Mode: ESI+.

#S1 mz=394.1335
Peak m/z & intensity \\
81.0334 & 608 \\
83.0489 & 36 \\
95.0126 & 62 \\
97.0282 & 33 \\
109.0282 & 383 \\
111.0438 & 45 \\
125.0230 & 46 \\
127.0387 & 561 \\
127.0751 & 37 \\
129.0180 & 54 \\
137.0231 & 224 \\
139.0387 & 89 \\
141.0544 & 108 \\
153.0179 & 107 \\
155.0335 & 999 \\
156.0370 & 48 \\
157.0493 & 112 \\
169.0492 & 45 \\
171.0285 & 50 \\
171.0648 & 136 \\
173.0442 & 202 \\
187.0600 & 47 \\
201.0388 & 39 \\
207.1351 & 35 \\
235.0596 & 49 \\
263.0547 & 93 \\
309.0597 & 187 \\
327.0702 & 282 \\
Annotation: Ion formula C15H24NO11+; adduct and structure open. Estimated probability 1.00. It comes off at 40 s.
Peaks:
m/z 327.0702 C14H15O9+
m/z 309.0597 C14H13O8+
m/z 263.0547 C13H11O6+
m/z 235.0596 C12H11O5+
m/z 187.0600 C8H11O5+
m/z 173.0442 C7H9O5+
m/z 171.0648 C8H11O4+
m/z 171.0285 C7H7O5+
m/z 169.0492 C8H9O4+
m/z 157.0493 C7H9O4+
m/z 155.0335 C7H7O4+
m/z 153.0179 C7H5O4+
m/z 141.0544 C7H9O3+
m/z 139.0387 C7H7O3+
m/z 137.0231 C7H5O3+
m/z 129.0180 C5H5O4+
m/z 127.0387 C6H7O3+
m/z 125.0230 C6H5O3+
m/z 111.0438 C6H7O2+
m/z 109.0282 C6H5O2+
m/z 95.0126 C5H3O2+
m/z 81.0334 C5H5O+

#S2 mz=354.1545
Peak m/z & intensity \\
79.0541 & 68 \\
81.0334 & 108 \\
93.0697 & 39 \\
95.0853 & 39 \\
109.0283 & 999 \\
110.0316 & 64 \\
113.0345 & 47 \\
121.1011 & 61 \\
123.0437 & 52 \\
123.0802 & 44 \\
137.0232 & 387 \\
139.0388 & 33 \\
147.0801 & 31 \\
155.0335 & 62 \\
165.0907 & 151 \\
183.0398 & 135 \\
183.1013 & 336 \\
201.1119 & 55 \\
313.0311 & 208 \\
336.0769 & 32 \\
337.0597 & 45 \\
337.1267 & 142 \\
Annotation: C17H24NO7+; most likely C17H20O7 as [M+NH4]+. No structure assigned. Estimated probability 0.97. It comes off at 41 s.
Peaks:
m/z 337.1267 C17H21O7+
m/z 201.1119 C10H17O4+
m/z 183.1013 C10H15O3+
m/z 165.0907 C10H13O2+
m/z 155.0335 C7H7O4+
m/z 137.0232 C7H5O3+
m/z 123.0802 C8H11O+
m/z 123.0437 C7H7O2+
m/z 109.0283 C6H5O2+
m/z 81.0334 C5H5O+
m/z 79.0541 C6H7+

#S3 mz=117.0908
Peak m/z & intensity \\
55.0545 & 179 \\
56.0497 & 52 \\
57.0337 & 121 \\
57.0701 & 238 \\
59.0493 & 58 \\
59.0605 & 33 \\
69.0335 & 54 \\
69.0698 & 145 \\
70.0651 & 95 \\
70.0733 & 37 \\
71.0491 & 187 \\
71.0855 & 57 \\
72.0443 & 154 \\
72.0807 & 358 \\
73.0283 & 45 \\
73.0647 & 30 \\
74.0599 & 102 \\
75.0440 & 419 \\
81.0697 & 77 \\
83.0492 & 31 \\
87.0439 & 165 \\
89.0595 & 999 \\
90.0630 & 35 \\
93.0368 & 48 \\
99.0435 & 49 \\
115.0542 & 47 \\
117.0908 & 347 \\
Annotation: C6H13O2+; most likely C6H12O2 as [M+H]+. No structure assigned. Estimated probability 0.99. It comes off at 6 s.
Peaks:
m/z 117.0908 C6H13O2+ precursor
m/z 89.0595 C4H9O2+
m/z 87.0439 C4H7O2+
m/z 81.0697 C6H9+
m/z 75.0440 C3H7O2+
m/z 73.0283 C3H5O2+
m/z 71.0855 C5H11+
m/z 71.0491 C4H7O+
m/z 69.0698 C5H9+
m/z 69.0335 C4H5O+
m/z 59.0493 C3H7O+
m/z 57.0701 C4H9+
m/z 57.0337 C3H5O+
m/z 55.0545 C4H7+
Possible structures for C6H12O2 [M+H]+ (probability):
hexanoate, CCCCCC(=O)O, p=13%
1-hydroxy-4-methylpentan-2-one, CC(C)CC(=O)CO, p=5%
4-Methylvaleric acid, CC(C)CCC(=O)O, p=3%
other, p=79%

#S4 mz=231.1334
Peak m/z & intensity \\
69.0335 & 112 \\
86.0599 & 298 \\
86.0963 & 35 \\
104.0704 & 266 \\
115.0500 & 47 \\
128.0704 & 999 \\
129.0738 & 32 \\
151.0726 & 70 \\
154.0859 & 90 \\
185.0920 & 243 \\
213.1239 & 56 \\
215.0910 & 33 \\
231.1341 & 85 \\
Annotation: C10H19N2O4+; most likely C10H18N2O4 as [M+H]+. No structure assigned. Estimated probability 0.91. It comes off at 32 s.
Peaks:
m/z 231.1341 C10H19N2O4+ precursor
m/z 213.1239 C10H17N2O3+
m/z 185.0920 C8H13N2O3+
m/z 154.0859 C8H12NO2+
m/z 128.0704 C6H10NO2+
m/z 115.0500 C4H7N2O2+
m/z 104.0704 C4H10NO2+
m/z 86.0599 C4H8NO+
m/z 69.0335 C4H5O+
Possible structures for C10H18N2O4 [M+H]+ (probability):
CC(=O)NC(C)CC(=O)NC(C)CC(=O)O (in silico), p=11%
other, p=89%

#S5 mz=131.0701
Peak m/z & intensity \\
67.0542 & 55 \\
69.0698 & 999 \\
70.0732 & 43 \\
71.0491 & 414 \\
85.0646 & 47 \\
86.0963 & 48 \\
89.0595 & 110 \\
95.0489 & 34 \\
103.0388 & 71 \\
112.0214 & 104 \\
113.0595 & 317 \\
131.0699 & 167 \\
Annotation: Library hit: Mevalolactone; C6H10O3; [M+H]+; CC1(O)CCOC(=O)C1. Compound class: Lactones. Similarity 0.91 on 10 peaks. It comes off at 41 s.
Peaks:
m/z 131.0699 C6H11O3+ precursor
m/z 113.0595 C6H9O2+
m/z 103.0388 C4H7O3+
m/z 95.0489 C6H7O+
m/z 89.0595 C4H9O2+
m/z 85.0646 C5H9O+
m/z 71.0491 C4H7O+
m/z 69.0698 C5H9+
m/z 67.0542 C5H7+

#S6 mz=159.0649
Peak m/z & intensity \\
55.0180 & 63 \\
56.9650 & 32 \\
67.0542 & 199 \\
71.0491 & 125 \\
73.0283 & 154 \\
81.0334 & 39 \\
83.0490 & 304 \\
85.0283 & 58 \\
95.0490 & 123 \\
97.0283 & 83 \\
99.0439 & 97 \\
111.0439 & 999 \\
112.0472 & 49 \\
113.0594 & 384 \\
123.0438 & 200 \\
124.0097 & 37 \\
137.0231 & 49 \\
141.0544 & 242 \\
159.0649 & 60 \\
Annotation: Level 3: related to the [M+H-H2O]+ ion of Quinic acid, O=C(O)C1(O)CC(O)C(O)C(O)C1, with -O (-15.9949 Da). That gives C7H11O4+. The link is tentative. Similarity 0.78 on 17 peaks. It comes off at 27 s.
Peaks:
m/z 159.0649 C7H11O4+ precursor
m/z 141.0544 C7H9O3+
m/z 123.0438 C7H7O2+
m/z 113.0594 C6H9O2+
m/z 111.0439 C6H7O2+
m/z 99.0439 C5H7O2+
m/z 97.0283 C5H5O2+
m/z 95.0490 C6H7O+
m/z 85.0283 C4H5O2+
m/z 83.0490 C5H7O+
m/z 81.0334 C5H5O+
m/z 71.0491 C4H7O+
m/z 67.0542 C5H7+
m/z 55.0180 C3H3O+

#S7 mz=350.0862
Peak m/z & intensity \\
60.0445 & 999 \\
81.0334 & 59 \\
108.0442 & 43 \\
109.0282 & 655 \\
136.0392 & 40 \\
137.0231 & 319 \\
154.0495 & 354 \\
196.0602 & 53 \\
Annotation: Ion formula probably C16H16NO8+. Estimated probability 0.51. It comes off at 38 s.
Peaks:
m/z 196.0602 C9H10NO4+
m/z 154.0495 C7H8NO3+
m/z 137.0231 C7H5O3+
m/z 136.0392 C7H6NO2+
m/z 109.0282 C6H5O2+
m/z 108.0442 C6H6NO+
m/z 81.0334 C5H5O+
m/z 60.0445 C2H6NO+

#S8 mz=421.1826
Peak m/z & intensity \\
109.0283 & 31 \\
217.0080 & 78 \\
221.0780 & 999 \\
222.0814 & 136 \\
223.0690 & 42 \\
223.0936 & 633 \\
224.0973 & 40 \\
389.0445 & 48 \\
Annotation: C20H30NaO8+; most likely C20H30O8 as [M+Na]+. No structure assigned. Likely class: Macrolides and analogues. Estimated probability 0.94. It comes off at 40 s.
Peaks:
m/z 223.0936 C10H16NaO4+
m/z 221.0780 C10H14NaO4+
Possible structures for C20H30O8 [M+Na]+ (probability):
CC(O)CC1CCC(=O)C=CC(=O)OC(CC(C)O)CCC(O)C=CC(=O)O1 (in silico), p=17%
other, p=83%

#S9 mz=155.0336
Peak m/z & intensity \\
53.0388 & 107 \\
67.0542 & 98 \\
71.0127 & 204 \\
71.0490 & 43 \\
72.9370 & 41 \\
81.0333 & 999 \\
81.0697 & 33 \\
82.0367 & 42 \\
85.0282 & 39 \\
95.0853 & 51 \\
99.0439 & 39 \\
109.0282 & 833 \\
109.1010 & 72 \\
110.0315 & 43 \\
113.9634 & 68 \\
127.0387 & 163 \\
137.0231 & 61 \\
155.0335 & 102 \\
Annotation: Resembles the [M+H]+ spectrum of Phloroglucinol (Oc1cc(O)cc(O)c1, m/z 127.0390); the precursor differs by +CO. Ion C7H7O4+, neutral C7H6O4. The link is tentative. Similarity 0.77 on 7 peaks. It comes off at 13 s.
Peaks:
m/z 155.0335 C7H7O4+ precursor
m/z 137.0231 C7H5O3+
m/z 127.0387 C6H7O3+
m/z 109.0282 C6H5O2+
m/z 99.0439 C5H7O2+
m/z 85.0282 C4H5O2+
m/z 81.0333 C5H5O+
m/z 71.0490 C4H7O+
m/z 53.0388 C4H5+

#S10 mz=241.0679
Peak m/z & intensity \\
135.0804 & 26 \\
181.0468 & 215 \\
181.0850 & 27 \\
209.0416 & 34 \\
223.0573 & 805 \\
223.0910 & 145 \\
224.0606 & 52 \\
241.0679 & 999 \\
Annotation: C9H14NaO6+; most likely C9H14O6 as [M+Na]+. No structure assigned. Estimated probability 0.98. It comes off at 40 s.
Peaks:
m/z 241.0679 C9H14NaO6+ precursor
m/z 223.0573 C9H12NaO5+
m/z 209.0416 C8H10NaO5+
m/z 181.0468 C7H10NaO4+

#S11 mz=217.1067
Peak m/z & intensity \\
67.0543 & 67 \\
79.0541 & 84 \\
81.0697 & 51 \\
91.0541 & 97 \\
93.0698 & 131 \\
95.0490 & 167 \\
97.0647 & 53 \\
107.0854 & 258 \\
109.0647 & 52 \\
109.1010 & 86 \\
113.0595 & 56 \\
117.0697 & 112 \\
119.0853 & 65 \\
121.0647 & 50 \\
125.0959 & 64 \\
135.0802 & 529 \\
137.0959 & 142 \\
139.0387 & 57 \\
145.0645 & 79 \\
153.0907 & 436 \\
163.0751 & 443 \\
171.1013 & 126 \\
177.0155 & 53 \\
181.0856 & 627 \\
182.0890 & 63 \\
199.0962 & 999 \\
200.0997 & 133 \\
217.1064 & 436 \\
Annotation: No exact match. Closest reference: Alyxialactone, CC1C(O)CC2C(CO)C(=O)OCC12 ([M+H]+ 201.1121), shifted by +15.9949 (+O). Ion C10H17O5+, neutral C10H16O5. Treat the relationship as a lead only. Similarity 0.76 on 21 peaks. It comes off at 42 s.
Peaks:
m/z 217.1064 C10H17O5+ precursor
m/z 199.0962 C10H15O4+
m/z 181.0856 C10H13O3+
m/z 163.0751 C10H11O2+
m/z 153.0907 C9H13O2+
m/z 145.0645 C10H9O+
m/z 137.0959 C9H13O+
m/z 135.0802 C9H11O+
m/z 125.0959 C8H13O+
m/z 121.0647 C8H9O+
m/z 119.0853 C9H11+
m/z 117.0697 C9H9+
m/z 109.1010 C8H13+
m/z 109.0647 C7H9O+
m/z 107.0854 C8H11+
m/z 97.0647 C6H9O+
m/z 95.0490 C6H7O+
m/z 93.0698 C7H9+
m/z 91.0541 C7H7+
m/z 81.0697 C6H9+
m/z 79.0541 C6H7+

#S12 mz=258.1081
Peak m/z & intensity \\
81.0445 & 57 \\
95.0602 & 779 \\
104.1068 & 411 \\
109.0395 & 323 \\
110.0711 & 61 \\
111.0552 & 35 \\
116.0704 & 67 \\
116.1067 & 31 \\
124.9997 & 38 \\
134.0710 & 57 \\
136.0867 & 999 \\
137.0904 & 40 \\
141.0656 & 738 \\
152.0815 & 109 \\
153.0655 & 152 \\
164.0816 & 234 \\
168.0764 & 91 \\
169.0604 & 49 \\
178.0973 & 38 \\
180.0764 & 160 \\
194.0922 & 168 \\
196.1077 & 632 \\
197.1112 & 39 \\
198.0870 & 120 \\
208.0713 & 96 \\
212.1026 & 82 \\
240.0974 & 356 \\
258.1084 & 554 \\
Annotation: C10H16N3O5+; most likely C10H15N3O5 as [M+H]+. No structure assigned. Estimated probability 0.91. It comes off at 17 s.
Peaks:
m/z 258.1084 C10H16N3O5+ precursor
m/z 240.0974 C10H14N3O4+
m/z 212.1026 C9H14N3O3+
m/z 208.0713 C9H10N3O3+
m/z 198.0870 C8H12N3O3+
m/z 196.1077 C9H14N3O2+
m/z 194.0922 C9H12N3O2+
m/z 180.0764 C8H10N3O2+
m/z 169.0604 C7H9N2O3+
m/z 168.0764 C7H10N3O2+
m/z 164.0816 C8H10N3O+
m/z 153.0655 C7H9N2O2+
m/z 152.0815 C7H10N3O+
m/z 141.0656 C6H9N2O2+
m/z 136.0867 C7H10N3+
m/z 134.0710 C7H8N3+
m/z 116.0704 C5H10NO2+
m/z 110.0711 C5H8N3+
m/z 109.0395 C5H5N2O+
m/z 95.0602 C5H7N2+
m/z 81.0445 C4H5N2+

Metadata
Organism: Alternaria
MS platform: Q Exactive
Sample: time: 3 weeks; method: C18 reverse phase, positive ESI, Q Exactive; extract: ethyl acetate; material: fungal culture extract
Dataset: Chemical and Genetic Fungal Diversity
